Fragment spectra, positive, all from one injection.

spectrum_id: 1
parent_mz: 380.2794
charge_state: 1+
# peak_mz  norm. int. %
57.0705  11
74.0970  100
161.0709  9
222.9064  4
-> The ion is C22H38NO4+. Retention 7.3 min.
Annotated peaks: 57.0705 C4H9+ | 74.0970 C4H12N+

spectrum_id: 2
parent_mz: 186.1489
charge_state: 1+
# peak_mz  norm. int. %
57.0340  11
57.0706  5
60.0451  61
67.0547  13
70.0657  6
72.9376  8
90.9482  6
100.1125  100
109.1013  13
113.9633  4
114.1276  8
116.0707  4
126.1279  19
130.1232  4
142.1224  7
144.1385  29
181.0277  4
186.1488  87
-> The ion is C10H20NO2+. Retention 7.3 min.
Annotated peaks: 57.0340 C3H5O+ (loss of C7H15NO) | 57.0706 C4H9+ (loss of C6H11NO2) | 60.0451 C2H6NO+ (loss of C8H14O) | 67.0547 C5H7+ (loss of C5H13NO2) | 70.0657 C4H8N+ (loss of C6H12O2) | 100.1125 C6H14N+ (loss of C4H6O2) | 109.1013 C8H13+ (loss of C2H7NO2) | 114.1276 C7H16N+ (loss of C3H4O2) | 126.1279 C8H16N+ (loss of C2H4O2) | 142.1224 C8H16NO+ (loss of C2H4O) | 144.1385 C8H18NO+ (loss of C2H2O) | 186.1488 C10H20NO2+ precursor

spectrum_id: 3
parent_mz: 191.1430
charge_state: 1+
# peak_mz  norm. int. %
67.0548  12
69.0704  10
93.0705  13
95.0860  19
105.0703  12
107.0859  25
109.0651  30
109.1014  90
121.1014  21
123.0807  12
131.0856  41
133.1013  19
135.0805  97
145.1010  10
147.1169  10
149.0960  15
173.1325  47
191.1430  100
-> The ion is C13H19O+. Retention 7.4 min.
Annotated peaks: 67.0548 C5H7+ (loss of C8H12O) | 69.0704 C5H9+ (loss of C8H10O) | 93.0705 C7H9+ (loss of C6H10O) | 95.0860 C7H11+ (loss of C6H8O) | 105.0703 C8H9+ (loss of C5H10O) | 107.0859 C8H11+ (loss of C5H8O) | 109.0651 C7H9O+ (loss of C6H10) | 109.1014 C8H13+ (loss of C5H6O) | 121.1014 C9H13+ (loss of C4H6O) | 123.0807 C8H11O+ (loss of C5H8) | 131.0856 C10H11+ (loss of C3H8O) | 133.1013 C10H13+ (loss of C3H6O) | 135.0805 C9H11O+ (loss of C4H8) | 145.1010 C11H13+ (loss of C2H6O) | 147.1169 C11H15+ (loss of C2H4O) | 149.0960 C10H13O+ (loss of C3H6) | 173.1325 C13H17+ (loss of H2O) | 191.1430 C13H19O+ precursor

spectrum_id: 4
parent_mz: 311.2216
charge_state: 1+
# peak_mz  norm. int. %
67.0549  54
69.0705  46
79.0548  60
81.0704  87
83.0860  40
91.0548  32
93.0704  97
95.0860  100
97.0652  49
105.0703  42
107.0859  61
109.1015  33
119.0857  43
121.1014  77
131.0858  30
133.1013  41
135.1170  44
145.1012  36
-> C18H31O4+; most likely C18H30O4 as [M+H]+. No structure assigned. Retention 7.4 min.
Annotated peaks: 67.0549 C5H7+ | 69.0705 C5H9+ | 79.0548 C6H7+ | 81.0704 C6H9+ | 83.0860 C6H11+ | 91.0548 C7H7+ | 93.0704 C7H9+ | 95.0860 C7H11+ | 97.0652 C6H9O+ | 105.0703 C8H9+ | 107.0859 C8H11+ | 109.1015 C8H13+ | 119.0857 C9H11+ (loss of C9H20O4) | 121.1014 C9H13+ (loss of C9H18O4) | 131.0858 C10H11+ (loss of C8H20O4) | 133.1013 C10H13+ (loss of C8H18O4) | 135.1170 C10H15+ (loss of C8H16O4) | 145.1012 C11H13+ (loss of C7H18O4)

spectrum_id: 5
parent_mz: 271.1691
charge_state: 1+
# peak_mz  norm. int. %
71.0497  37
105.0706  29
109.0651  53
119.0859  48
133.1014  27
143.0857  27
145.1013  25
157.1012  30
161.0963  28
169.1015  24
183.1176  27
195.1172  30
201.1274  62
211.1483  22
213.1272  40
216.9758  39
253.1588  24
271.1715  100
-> The ion is C18H23O2+. Retention 7.4 min.
Annotated peaks: 71.0497 C4H7O+ | 105.0706 C8H9+ (loss of C10H14O2) | 109.0651 C7H9O+ (loss of C11H14O) | 119.0859 C9H11+ (loss of C9H12O2) | 133.1014 C10H13+ (loss of C8H10O2) | 143.0857 C11H11+ (loss of C7H12O2) | 145.1013 C11H13+ (loss of C7H10O2) | 157.1012 C12H13+ (loss of C6H10O2) | 161.0963 C11H13O+ (loss of C7H10O) | 169.1015 C13H13+ (loss of C5H10O2) | 183.1176 C14H15+ (loss of C4H8O2) | 195.1172 C15H15+ (loss of C3H8O2) | 201.1274 C14H17O+ (loss of C4H6O) | 211.1483 C16H19+ (loss of C2H4O2) | 213.1272 C15H17O+ (loss of C3H6O) | 253.1588 C18H21O+ (loss of H2O) | 271.1715 C18H23O2+ precursor

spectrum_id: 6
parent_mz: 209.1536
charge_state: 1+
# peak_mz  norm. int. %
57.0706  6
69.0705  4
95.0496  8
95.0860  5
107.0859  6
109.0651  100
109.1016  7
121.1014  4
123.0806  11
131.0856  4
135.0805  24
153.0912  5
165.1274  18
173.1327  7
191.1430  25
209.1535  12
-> C13H21O2+; most likely C13H20O2 as [M+H]+. No structure assigned. Retention 7.4 min.
Annotated peaks: 57.0706 C4H9+ (loss of C9H12O2) | 95.0496 C6H7O+ (loss of C7H14O) | 95.0860 C7H11+ (loss of C6H10O2) | 107.0859 C8H11+ (loss of C5H10O2) | 109.0651 C7H9O+ (loss of C6H12O) | 109.1016 C8H13+ (loss of C5H8O2) | 121.1014 C9H13+ (loss of C4H8O2) | 123.0806 C8H11O+ (loss of C5H10O) | 131.0856 C10H11+ (loss of C3H10O2) | 135.0805 C9H11O+ (loss of C4H10O) | 153.0912 C9H13O2+ (loss of C4H8) | 165.1274 C11H17O+ (loss of C2H4O) | 173.1327 C13H17+ (loss of 2 H2O) | 191.1430 C13H19O+ (loss of H2O) | 209.1535 C13H21O2+ precursor

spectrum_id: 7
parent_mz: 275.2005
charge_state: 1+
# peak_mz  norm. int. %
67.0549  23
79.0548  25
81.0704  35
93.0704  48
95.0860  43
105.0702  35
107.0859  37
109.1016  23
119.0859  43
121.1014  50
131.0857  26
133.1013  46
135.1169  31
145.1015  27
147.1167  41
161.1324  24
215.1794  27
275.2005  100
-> The ion is C18H27O2+. Retention 7.4 min.
Annotated peaks: 67.0549 C5H7+ | 79.0548 C6H7+ (loss of C12H20O2) | 81.0704 C6H9+ (loss of C12H18O2) | 93.0704 C7H9+ (loss of C11H18O2) | 95.0860 C7H11+ (loss of C11H16O2) | 105.0702 C8H9+ (loss of C10H18O2) | 107.0859 C8H11+ (loss of C10H16O2) | 109.1016 C8H13+ (loss of C10H14O2) | 119.0859 C9H11+ (loss of C9H16O2) | 121.1014 C9H13+ (loss of C9H14O2) | 131.0857 C10H11+ (loss of C8H16O2) | 133.1013 C10H13+ (loss of C8H14O2) | 135.1169 C10H15+ (loss of C8H12O2) | 145.1015 C11H13+ (loss of C7H14O2) | 147.1167 C11H15+ (loss of C7H12O2) | 161.1324 C12H17+ (loss of C6H10O2) | 215.1794 C16H23+ (loss of C2H4O2) | 275.2005 C18H27O2+ precursor

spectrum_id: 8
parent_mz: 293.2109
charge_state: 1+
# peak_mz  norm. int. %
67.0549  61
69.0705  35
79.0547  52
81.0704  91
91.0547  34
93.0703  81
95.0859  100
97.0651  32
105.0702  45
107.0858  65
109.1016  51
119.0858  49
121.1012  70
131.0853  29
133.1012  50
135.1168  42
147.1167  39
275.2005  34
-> The ion is C18H29O3+. Class: Fatty Acyls. Retention 7.4 min.
Annotated peaks: 67.0549 C5H7+ | 69.0705 C5H9+ | 79.0547 C6H7+ | 81.0704 C6H9+ | 91.0547 C7H7+ | 93.0703 C7H9+ | 95.0859 C7H11+ (loss of C11H18O3) | 97.0651 C6H9O+ (loss of C12H20O2) | 105.0702 C8H9+ (loss of C10H20O3) | 107.0858 C8H11+ (loss of C10H18O3) | 109.1016 C8H13+ (loss of C10H16O3) | 119.0858 C9H11+ (loss of C9H18O3) | 121.1012 C9H13+ (loss of C9H16O3) | 131.0853 C10H11+ (loss of C8H18O3) | 133.1012 C10H13+ (loss of C8H16O3) | 135.1168 C10H15+ (loss of C8H14O3) | 147.1167 C11H15+ (loss of C7H14O3) | 275.2005 C18H27O2+ (loss of H2O)

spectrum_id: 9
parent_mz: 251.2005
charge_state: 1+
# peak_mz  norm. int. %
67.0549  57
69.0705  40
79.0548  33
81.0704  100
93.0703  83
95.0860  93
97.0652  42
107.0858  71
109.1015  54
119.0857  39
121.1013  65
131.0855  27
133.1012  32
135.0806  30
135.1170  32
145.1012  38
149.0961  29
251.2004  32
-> The ion is C16H27O2+. Retention 7.4 min.
Annotated peaks: 67.0549 C5H7+ (loss of C11H20O2) | 69.0705 C5H9+ (loss of C11H18O2) | 79.0548 C6H7+ (loss of C10H20O2) | 81.0704 C6H9+ (loss of C10H18O2) | 93.0703 C7H9+ (loss of C9H18O2) | 95.0860 C7H11+ (loss of C9H16O2) | 97.0652 C6H9O+ (loss of C10H18O) | 107.0858 C8H11+ (loss of C8H16O2) | 109.1015 C8H13+ (loss of C8H14O2) | 119.0857 C9H11+ (loss of C7H16O2) | 121.1013 C9H13+ (loss of C7H14O2) | 131.0855 C10H11+ (loss of C6H16O2) | 133.1012 C10H13+ (loss of C6H14O2) | 135.0806 C9H11O+ (loss of C7H16O) | 135.1170 C10H15+ (loss of C6H12O2) | 149.0961 C10H13O+ (loss of C6H14O) | 251.2004 C16H27O2+ precursor

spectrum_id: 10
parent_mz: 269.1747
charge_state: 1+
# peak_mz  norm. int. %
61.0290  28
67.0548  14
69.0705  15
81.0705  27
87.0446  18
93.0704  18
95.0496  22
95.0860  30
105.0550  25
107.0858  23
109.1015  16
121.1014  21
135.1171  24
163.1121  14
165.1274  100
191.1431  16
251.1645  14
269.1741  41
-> The ion is C15H25O4+. Retention 7.5 min.
Annotated peaks: 61.0290 C2H5O2+ | 67.0548 C5H7+ | 69.0705 C5H9+ | 81.0705 C6H9+ (loss of C9H16O4) | 87.0446 C4H7O2+ (loss of C11H18O2) | 93.0704 C7H9+ (loss of C8H16O4) | 95.0496 C6H7O+ (loss of C9H18O3) | 95.0860 C7H11+ (loss of C8H14O4) | 105.0550 C4H9O3+ (loss of C11H16O) | 107.0858 C8H11+ (loss of C7H14O4) | 109.1015 C8H13+ (loss of C7H12O4) | 121.1014 C9H13+ (loss of C6H12O4) | 135.1171 C10H15+ (loss of C5H10O4) | 163.1121 C11H15O+ (loss of C4H10O3) | 165.1274 C11H17O+ (loss of C4H8O3) | 191.1431 C13H19O+ (loss of C2H6O3) | 251.1645 C15H23O3+ (loss of H2O) | 269.1741 C15H25O4+ precursor

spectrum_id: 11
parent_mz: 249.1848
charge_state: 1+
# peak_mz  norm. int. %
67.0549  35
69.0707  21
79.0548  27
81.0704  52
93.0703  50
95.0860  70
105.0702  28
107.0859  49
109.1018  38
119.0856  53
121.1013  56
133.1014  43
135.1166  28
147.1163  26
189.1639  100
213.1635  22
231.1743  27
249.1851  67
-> The ion is C16H25O2+. Retention 7.5 min.
Annotated peaks: 67.0549 C5H7+ (loss of C11H18O2) | 69.0707 C5H9+ (loss of C11H16O2) | 79.0548 C6H7+ (loss of C10H18O2) | 81.0704 C6H9+ (loss of C10H16O2) | 93.0703 C7H9+ (loss of C9H16O2) | 95.0860 C7H11+ (loss of C9H14O2) | 105.0702 C8H9+ (loss of C8H16O2) | 107.0859 C8H11+ (loss of C8H14O2) | 109.1018 C8H13+ (loss of C8H12O2) | 119.0856 C9H11+ (loss of C7H14O2) | 121.1013 C9H13+ (loss of C7H12O2) | 133.1014 C10H13+ (loss of C6H12O2) | 135.1166 C10H15+ (loss of C6H10O2) | 147.1163 C11H15+ (loss of C5H10O2) | 189.1639 C14H21+ (loss of C2H4O2) | 213.1635 C16H21+ (loss of 2 H2O) | 231.1743 C16H23O+ (loss of H2O) | 249.1851 C16H25O2+ precursor

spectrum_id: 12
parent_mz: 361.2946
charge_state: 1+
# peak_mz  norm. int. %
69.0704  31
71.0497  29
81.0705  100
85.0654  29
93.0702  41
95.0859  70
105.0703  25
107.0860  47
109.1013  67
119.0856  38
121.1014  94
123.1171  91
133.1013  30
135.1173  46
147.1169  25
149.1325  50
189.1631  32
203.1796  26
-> C20H41O5+; most likely C20H40O5 as [M+H]+. No structure assigned. Retention 7.5 min.
Annotated peaks: 69.0704 C5H9+ | 71.0497 C4H7O+ | 81.0705 C6H9+ | 85.0654 C5H9O+ | 93.0702 C7H9+ | 95.0859 C7H11+ | 105.0703 C8H9+ | 107.0860 C8H11+ | 109.1013 C8H13+ | 119.0856 C9H11+ | 121.1014 C9H13+ | 123.1171 C9H15+ | 133.1013 C10H13+ | 135.1173 C10H15+ | 147.1169 C11H15+ | 149.1325 C11H17+

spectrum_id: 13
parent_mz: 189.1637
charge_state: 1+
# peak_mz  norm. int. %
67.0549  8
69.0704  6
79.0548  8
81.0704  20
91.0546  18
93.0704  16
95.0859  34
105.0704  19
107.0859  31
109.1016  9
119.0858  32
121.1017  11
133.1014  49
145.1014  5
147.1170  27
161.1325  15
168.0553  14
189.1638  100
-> The ion is C14H21+. Possibly an in-source product of scan 11. Retention 7.6 min.
Annotated peaks: 67.0549 C5H7+ (loss of C9H14) | 69.0704 C5H9+ (loss of C9H12) | 79.0548 C6H7+ (loss of C8H14) | 81.0704 C6H9+ (loss of C8H12) | 91.0546 C7H7+ (loss of C7H14) | 93.0704 C7H9+ (loss of C7H12) | 95.0859 C7H11+ (loss of C7H10) | 105.0704 C8H9+ (loss of C6H12) | 107.0859 C8H11+ (loss of C6H10) | 109.1016 C8H13+ (loss of C6H8) | 119.0858 C9H11+ (loss of C5H10) | 121.1017 C9H13+ (loss of C5H8) | 133.1014 C10H13+ (loss of C4H8) | 145.1014 C11H13+ (loss of C3H8) | 147.1170 C11H15+ (loss of C3H6) | 161.1325 C12H17+ (loss of C2H4) | 189.1638 C14H21+ precursor

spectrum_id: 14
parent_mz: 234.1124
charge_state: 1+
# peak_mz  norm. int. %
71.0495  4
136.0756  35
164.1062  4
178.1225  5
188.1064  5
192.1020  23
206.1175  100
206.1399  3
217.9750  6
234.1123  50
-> The ion is C13H16NO3+. Retention 7.6 min.
Annotated peaks: 136.0756 C8H10NO+ (loss of C5H6O2) | 178.1225 C11H16NO+ (loss of C2O2) | 192.1020 C11H14NO2+ (loss of C2H2O) | 206.1175 C12H16NO2+ (loss of CO) | 234.1123 C13H16NO3+ precursor

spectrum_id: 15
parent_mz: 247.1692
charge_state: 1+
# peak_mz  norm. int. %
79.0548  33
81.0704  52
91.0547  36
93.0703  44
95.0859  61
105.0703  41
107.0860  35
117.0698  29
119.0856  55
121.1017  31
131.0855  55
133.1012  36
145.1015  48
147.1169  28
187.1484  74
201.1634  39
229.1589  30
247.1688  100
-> The ion is C16H23O2+. Retention 7.6 min.
Annotated peaks: 79.0548 C6H7+ (loss of C10H16O2) | 81.0704 C6H9+ (loss of C10H14O2) | 91.0547 C7H7+ (loss of C9H16O2) | 93.0703 C7H9+ (loss of C9H14O2) | 95.0859 C7H11+ (loss of C9H12O2) | 105.0703 C8H9+ (loss of C8H14O2) | 107.0860 C8H11+ (loss of C8H12O2) | 117.0698 C9H9+ (loss of C7H14O2) | 119.0856 C9H11+ (loss of C7H12O2) | 121.1017 C9H13+ (loss of C7H10O2) | 131.0855 C10H11+ (loss of C6H12O2) | 133.1012 C10H13+ (loss of C6H10O2) | 145.1015 C11H13+ (loss of C5H10O2) | 147.1169 C11H15+ (loss of C5H8O2) | 187.1484 C14H19+ (loss of C2H4O2) | 201.1634 C15H21+ (loss of CH2O2) | 229.1589 C16H21O+ (loss of H2O) | 247.1688 C16H23O2+ precursor

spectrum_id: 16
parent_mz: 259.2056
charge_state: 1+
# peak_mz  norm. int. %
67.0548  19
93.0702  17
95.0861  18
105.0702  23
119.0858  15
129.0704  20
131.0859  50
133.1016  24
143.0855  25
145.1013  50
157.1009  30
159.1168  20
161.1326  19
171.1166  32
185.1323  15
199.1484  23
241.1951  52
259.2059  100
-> The ion is C18H27O+. Class: Fatty Acyls. Retention 7.7 min.
Annotated peaks: 67.0548 C5H7+ (loss of C13H20O) | 93.0702 C7H9+ (loss of C11H18O) | 95.0861 C7H11+ (loss of C11H16O) | 105.0702 C8H9+ (loss of C10H18O) | 119.0858 C9H11+ (loss of C9H16O) | 129.0704 C10H9+ (loss of C8H18O) | 131.0859 C10H11+ (loss of C8H16O) | 133.1016 C10H13+ (loss of C8H14O) | 143.0855 C11H11+ (loss of C7H16O) | 145.1013 C11H13+ (loss of C7H14O) | 157.1009 C12H13+ (loss of C6H14O) | 159.1168 C12H15+ (loss of C6H12O) | 161.1326 C12H17+ (loss of C6H10O) | 171.1166 C13H15+ (loss of C5H12O) | 185.1323 C14H17+ (loss of C4H10O) | 199.1484 C15H19+ (loss of C3H8O) | 241.1951 C18H25+ (loss of H2O) | 259.2059 C18H27O+ precursor

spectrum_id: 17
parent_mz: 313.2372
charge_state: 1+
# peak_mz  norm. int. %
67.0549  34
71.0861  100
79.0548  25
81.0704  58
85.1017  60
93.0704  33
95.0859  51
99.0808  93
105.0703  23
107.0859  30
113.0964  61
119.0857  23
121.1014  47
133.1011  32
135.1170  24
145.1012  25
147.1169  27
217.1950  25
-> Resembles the [M+H-H2O]+ spectrum of FA 18:1;O2 (m/z 297.2424); the precursor differs by +O. That gives C18H33O4+. Probably an extra oxygen (hydroxylated or oxidized form); the site is not known. Treat the relationship as a lead only. Retention 7.7 min.
Annotated peaks: 67.0549 C5H7+ | 71.0861 C5H11+ | 79.0548 C6H7+ | 81.0704 C6H9+ | 85.1017 C6H13+ | 93.0704 C7H9+ | 95.0859 C7H11+ | 99.0808 C6H11O+ | 105.0703 C8H9+ | 107.0859 C8H11+ | 113.0964 C7H13O+ | 119.0857 C9H11+ (loss of C9H22O4) | 121.1014 C9H13+ (loss of C9H20O4) | 133.1011 C10H13+ (loss of C8H20O4) | 135.1170 C10H15+ (loss of C8H18O4) | 145.1012 C11H13+ (loss of C7H20O4) | 147.1169 C11H15+ (loss of C7H18O4)

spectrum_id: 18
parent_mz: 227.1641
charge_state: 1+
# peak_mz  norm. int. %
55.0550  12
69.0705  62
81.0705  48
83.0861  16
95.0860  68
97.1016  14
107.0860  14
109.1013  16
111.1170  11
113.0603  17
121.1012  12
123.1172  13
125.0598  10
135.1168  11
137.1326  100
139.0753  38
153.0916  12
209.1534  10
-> The ion is C13H23O3+. Retention 7.8 min.
Annotated peaks: 55.0550 C4H7+ (loss of C9H16O3) | 69.0705 C5H9+ (loss of C8H14O3) | 81.0705 C6H9+ (loss of C7H14O3) | 83.0861 C6H11+ (loss of C7H12O3) | 95.0860 C7H11+ (loss of C6H12O3) | 97.1016 C7H13+ (loss of C6H10O3) | 107.0860 C8H11+ (loss of C5H12O3) | 109.1013 C8H13+ (loss of C5H10O3) | 111.1170 C8H15+ (loss of C5H8O3) | 113.0603 C6H9O2+ (loss of C7H14O) | 121.1012 C9H13+ (loss of C4H10O3) | 123.1172 C9H15+ (loss of C4H8O3) | 125.0598 C7H9O2+ (loss of C6H14O) | 135.1168 C10H15+ (loss of C3H8O3) | 137.1326 C10H17+ (loss of C3H6O3) | 139.0753 C8H11O2+ (loss of C5H12O) | 153.0916 C9H13O2+ (loss of C4H10O) | 209.1534 C13H21O2+ (loss of H2O)

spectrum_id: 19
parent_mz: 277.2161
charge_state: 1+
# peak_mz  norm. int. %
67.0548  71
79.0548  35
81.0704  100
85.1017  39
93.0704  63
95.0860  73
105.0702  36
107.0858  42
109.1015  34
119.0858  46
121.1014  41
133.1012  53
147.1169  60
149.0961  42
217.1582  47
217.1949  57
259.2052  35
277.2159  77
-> The ion is C18H29O2+. Retention 7.8 min.
Annotated peaks: 67.0548 C5H7+ | 79.0548 C6H7+ (loss of C12H22O2) | 81.0704 C6H9+ (loss of C12H20O2) | 85.1017 C6H13+ (loss of C12H16O2) | 93.0704 C7H9+ (loss of C11H20O2) | 95.0860 C7H11+ (loss of C11H18O2) | 105.0702 C8H9+ (loss of C10H20O2) | 107.0858 C8H11+ (loss of C10H18O2) | 109.1015 C8H13+ (loss of C10H16O2) | 119.0858 C9H11+ (loss of C9H18O2) | 121.1014 C9H13+ (loss of C9H16O2) | 133.1012 C10H13+ (loss of C8H16O2) | 147.1169 C11H15+ (loss of C7H14O2) | 149.0961 C10H13O+ (loss of C8H16O) | 217.1949 C16H25+ (loss of C2H4O2) | 277.2159 C18H29O2+ precursor

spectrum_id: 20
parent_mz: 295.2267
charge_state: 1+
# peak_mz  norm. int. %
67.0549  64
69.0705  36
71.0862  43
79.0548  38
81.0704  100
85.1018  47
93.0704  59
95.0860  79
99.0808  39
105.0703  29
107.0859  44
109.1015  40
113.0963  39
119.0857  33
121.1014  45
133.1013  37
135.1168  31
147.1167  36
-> The ion is C18H31O3+. Retention 7.8 min.
Annotated peaks: 67.0549 C5H7+ | 69.0705 C5H9+ | 71.0862 C5H11+ | 79.0548 C6H7+ | 81.0704 C6H9+ | 85.1018 C6H13+ | 93.0704 C7H9+ | 95.0860 C7H11+ | 99.0808 C6H11O+ (loss of C12H20O2) | 105.0703 C8H9+ (loss of C10H22O3) | 107.0859 C8H11+ (loss of C10H20O3) | 109.1015 C8H13+ (loss of C10H18O3) | 113.0963 C7H13O+ (loss of C11H18O2) | 119.0857 C9H11+ (loss of C9H20O3) | 121.1014 C9H13+ (loss of C9H18O3) | 133.1013 C10H13+ (loss of C8H18O3) | 135.1168 C10H15+ (loss of C8H16O3) | 147.1167 C11H15+ (loss of C7H16O3)

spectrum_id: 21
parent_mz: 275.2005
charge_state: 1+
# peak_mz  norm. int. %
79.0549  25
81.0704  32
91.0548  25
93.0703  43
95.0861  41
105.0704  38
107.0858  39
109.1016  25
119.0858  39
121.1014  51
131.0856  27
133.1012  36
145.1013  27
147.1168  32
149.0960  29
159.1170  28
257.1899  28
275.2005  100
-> The ion is C18H27O2+. Retention 7.8 min.
Annotated peaks: 79.0549 C6H7+ (loss of C12H20O2) | 81.0704 C6H9+ (loss of C12H18O2) | 91.0548 C7H7+ (loss of C11H20O2) | 93.0703 C7H9+ (loss of C11H18O2) | 95.0861 C7H11+ (loss of C11H16O2) | 105.0704 C8H9+ (loss of C10H18O2) | 107.0858 C8H11+ (loss of C10H16O2) | 109.1016 C8H13+ (loss of C10H14O2) | 119.0858 C9H11+ (loss of C9H16O2) | 121.1014 C9H13+ (loss of C9H14O2) | 131.0856 C10H11+ (loss of C8H16O2) | 133.1012 C10H13+ (loss of C8H14O2) | 145.1013 C11H13+ (loss of C7H14O2) | 147.1168 C11H15+ (loss of C7H12O2) | 149.0960 C10H13O+ (loss of C8H14O) | 159.1170 C12H15+ (loss of C6H12O2) | 257.1899 C18H25O+ (loss of H2O) | 275.2005 C18H27O2+ precursor

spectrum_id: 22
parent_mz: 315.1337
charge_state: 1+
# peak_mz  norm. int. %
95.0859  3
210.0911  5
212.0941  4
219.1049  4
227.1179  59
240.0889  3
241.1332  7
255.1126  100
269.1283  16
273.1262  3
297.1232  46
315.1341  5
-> C17H19N2O4+; most likely C17H18N2O4 as [M+H]+. No structure assigned. Retention 7.8 min.
Annotated peaks: 210.0911 C14H12NO+ (loss of C3H7NO3) | 227.1179 C14H15N2O+ (loss of C3H4O3) | 241.1332 C15H17N2O+ (loss of C2H2O3) | 255.1126 C15H15N2O2+ (loss of C2H4O2) | 269.1283 C16H17N2O2+ (loss of CH2O2) | 297.1232 C17H17N2O3+ (loss of H2O) | 315.1341 C17H19N2O4+ precursor

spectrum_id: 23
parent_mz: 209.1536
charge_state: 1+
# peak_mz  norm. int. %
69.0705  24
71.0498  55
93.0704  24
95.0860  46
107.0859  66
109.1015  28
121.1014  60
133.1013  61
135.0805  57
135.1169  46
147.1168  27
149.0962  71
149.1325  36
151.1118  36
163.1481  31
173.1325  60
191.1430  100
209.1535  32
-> The ion is C13H21O2+. Retention 7.9 min.
Annotated peaks: 69.0705 C5H9+ (loss of C8H12O2) | 71.0498 C4H7O+ (loss of C9H14O) | 93.0704 C7H9+ (loss of C6H12O2) | 95.0860 C7H11+ (loss of C6H10O2) | 107.0859 C8H11+ (loss of C5H10O2) | 109.1015 C8H13+ (loss of C5H8O2) | 121.1014 C9H13+ (loss of C4H8O2) | 133.1013 C10H13+ (loss of C3H8O2) | 135.0805 C9H11O+ (loss of C4H10O) | 135.1169 C10H15+ (loss of C3H6O2) | 147.1168 C11H15+ (loss of C2H6O2) | 149.0962 C10H13O+ (loss of C3H8O) | 149.1325 C11H17+ (loss of C2H4O2) | 151.1118 C10H15O+ (loss of C3H6O) | 163.1481 C12H19+ (loss of CH2O2) | 173.1325 C13H17+ (loss of 2 H2O) | 191.1430 C13H19O+ (loss of H2O) | 209.1535 C13H21O2+ precursor

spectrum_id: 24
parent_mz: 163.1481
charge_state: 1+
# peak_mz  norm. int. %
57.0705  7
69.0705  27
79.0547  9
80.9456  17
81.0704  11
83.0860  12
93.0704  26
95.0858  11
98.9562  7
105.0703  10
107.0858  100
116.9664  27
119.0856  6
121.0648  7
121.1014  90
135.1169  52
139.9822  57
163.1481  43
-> The ion is C12H19+. Retention 7.9 min.
Annotated peaks: 57.0705 C4H9+ (loss of C8H10) | 69.0705 C5H9+ (loss of C7H10) | 79.0547 C6H7+ (loss of C6H12) | 81.0704 C6H9+ (loss of C6H10) | 83.0860 C6H11+ (loss of C6H8) | 93.0704 C7H9+ (loss of C5H10) | 95.0858 C7H11+ (loss of C5H8) | 105.0703 C8H9+ (loss of C4H10) | 107.0858 C8H11+ (loss of C4H8) | 119.0856 C9H11+ (loss of C3H8) | 121.1014 C9H13+ (loss of C3H6) | 135.1169 C10H15+ (loss of C2H4) | 163.1481 C12H19+ precursor

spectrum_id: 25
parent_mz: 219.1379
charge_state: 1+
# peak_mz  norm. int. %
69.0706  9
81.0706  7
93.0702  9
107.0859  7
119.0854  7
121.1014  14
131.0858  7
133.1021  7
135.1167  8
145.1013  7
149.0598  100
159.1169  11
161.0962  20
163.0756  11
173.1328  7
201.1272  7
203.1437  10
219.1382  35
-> The ion is C14H19O2+. Retention 7.9 min.
Annotated peaks: 69.0706 C5H9+ (loss of C9H10O2) | 81.0706 C6H9+ (loss of C8H10O2) | 93.0702 C7H9+ (loss of C7H10O2) | 107.0859 C8H11+ (loss of C6H8O2) | 119.0854 C9H11+ (loss of C5H8O2) | 121.1014 C9H13+ (loss of C5H6O2) | 131.0858 C10H11+ (loss of C4H8O2) | 133.1021 C10H13+ (loss of C4H6O2) | 135.1167 C10H15+ (loss of C4H4O2) | 145.1013 C11H13+ (loss of C3H6O2) | 149.0598 C9H9O2+ (loss of C5H10) | 159.1169 C12H15+ (loss of C2H4O2) | 161.0962 C11H13O+ (loss of C3H6O) | 163.0756 C10H11O2+ (loss of C4H8) | 173.1328 C13H17+ (loss of CH2O2) | 201.1272 C14H17O+ (loss of H2O) | 219.1382 C14H19O2+ precursor

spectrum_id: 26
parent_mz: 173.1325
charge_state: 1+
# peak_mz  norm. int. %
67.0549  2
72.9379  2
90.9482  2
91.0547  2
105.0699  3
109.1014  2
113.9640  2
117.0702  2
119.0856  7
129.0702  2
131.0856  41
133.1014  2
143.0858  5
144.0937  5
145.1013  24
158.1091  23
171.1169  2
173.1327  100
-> The ion is C13H17+. Co-elutes with scan 23, which gives this ion as a fragment: possibly formed in the source. Retention 7.9 min.
Annotated peaks: 67.0549 C5H7+ (loss of C8H10) | 91.0547 C7H7+ (loss of C6H10) | 105.0699 C8H9+ (loss of C5H8) | 109.1014 C8H13+ (loss of C5H4) | 117.0702 C9H9+ (loss of C4H8) | 119.0856 C9H11+ (loss of C4H6) | 129.0702 C10H9+ (loss of C3H8) | 131.0856 C10H11+ (loss of C3H6) | 143.0858 C11H11+ (loss of C2H6) | 144.0937 C11H12+• | 145.1013 C11H13+ (loss of C2H4) | 158.1091 C12H14+• | 173.1327 C13H17+ precursor

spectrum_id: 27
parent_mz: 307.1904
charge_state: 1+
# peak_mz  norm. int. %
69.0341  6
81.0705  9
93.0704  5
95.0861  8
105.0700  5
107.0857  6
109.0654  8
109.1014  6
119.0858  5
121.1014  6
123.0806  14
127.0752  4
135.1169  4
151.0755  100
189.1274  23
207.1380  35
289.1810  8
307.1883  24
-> The ion is C18H27O4+. Retention 8.0 min.
Annotated peaks: 69.0341 C4H5O+ | 81.0705 C6H9+ | 93.0704 C7H9+ | 95.0861 C7H11+ | 105.0700 C8H9+ | 107.0857 C8H11+ | 109.0654 C7H9O+ (loss of C11H18O3) | 109.1014 C8H13+ (loss of C10H14O4) | 119.0858 C9H11+ (loss of C9H16O4) | 121.1014 C9H13+ (loss of C9H14O4) | 123.0806 C8H11O+ (loss of C10H16O3) | 127.0752 C7H11O2+ (loss of C11H16O2) | 135.1169 C10H15+ (loss of C8H12O4) | 151.0755 C9H11O2+ (loss of C9H16O2) | 189.1274 C13H17O+ (loss of C5H10O3) | 207.1380 C13H19O2+ (loss of C5H8O2) | 289.1810 C18H25O3+ (loss of H2O) | 307.1883 C18H27O4+ precursor

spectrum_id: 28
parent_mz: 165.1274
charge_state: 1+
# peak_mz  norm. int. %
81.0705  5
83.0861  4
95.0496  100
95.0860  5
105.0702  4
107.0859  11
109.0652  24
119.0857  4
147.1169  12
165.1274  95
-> Level 3: related to the [M+H]+ ion of Cashmeran, CC1C(C)(C)C2=C(C(=O)CCC2)C1(C)C, with -C3H6 (-42.0470 Da). That gives C11H16O ([M+H]+). The link is tentative. Retention 8.1 min.
Annotated peaks: 81.0705 C6H9+ (loss of C5H8O) | 83.0861 C6H11+ (loss of C5H6O) | 95.0496 C6H7O+ (loss of C5H10) | 95.0860 C7H11+ (loss of C4H6O) | 105.0702 C8H9+ (loss of C3H8O) | 107.0859 C8H11+ (loss of C3H6O) | 109.0652 C7H9O+ (loss of C4H8) | 119.0857 C9H11+ (loss of C2H6O) | 147.1169 C11H15+ (loss of H2O) | 165.1274 C11H17O+ precursor

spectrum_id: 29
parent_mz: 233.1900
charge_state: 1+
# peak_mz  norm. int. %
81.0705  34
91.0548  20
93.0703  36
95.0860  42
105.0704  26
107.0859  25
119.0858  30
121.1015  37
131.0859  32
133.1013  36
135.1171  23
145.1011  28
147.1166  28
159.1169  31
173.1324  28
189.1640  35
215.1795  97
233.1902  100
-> The ion is C16H25O+. Retention 8.1 min.
Annotated peaks: 81.0705 C6H9+ (loss of C10H16O) | 91.0548 C7H7+ (loss of C9H18O) | 93.0703 C7H9+ (loss of C9H16O) | 95.0860 C7H11+ (loss of C9H14O) | 105.0704 C8H9+ (loss of C8H16O) | 107.0859 C8H11+ (loss of C8H14O) | 119.0858 C9H11+ (loss of C7H14O) | 121.1015 C9H13+ (loss of C7H12O) | 131.0859 C10H11+ (loss of C6H14O) | 133.1013 C10H13+ (loss of C6H12O) | 135.1171 C10H15+ (loss of C6H10O) | 145.1011 C11H13+ (loss of C5H12O) | 147.1166 C11H15+ (loss of C5H10O) | 159.1169 C12H15+ (loss of C4H10O) | 173.1324 C13H17+ (loss of C3H8O) | 189.1640 C14H21+ (loss of C2H4O) | 215.1795 C16H23+ (loss of H2O) | 233.1902 C16H25O+ precursor

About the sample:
Species: Phormidium molle SAG 26.99
Acquired on: Q Exactive HF
Preparation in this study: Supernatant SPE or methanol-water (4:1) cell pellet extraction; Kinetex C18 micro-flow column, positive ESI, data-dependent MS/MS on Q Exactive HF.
Material: culture supernatant (SPE)
Method: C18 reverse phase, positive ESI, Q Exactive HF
Extract: solid-phase extraction of supernatant
Data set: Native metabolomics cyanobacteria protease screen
Tags: Native metabolomics, Cyanobacteria, Protease, Inhibitor
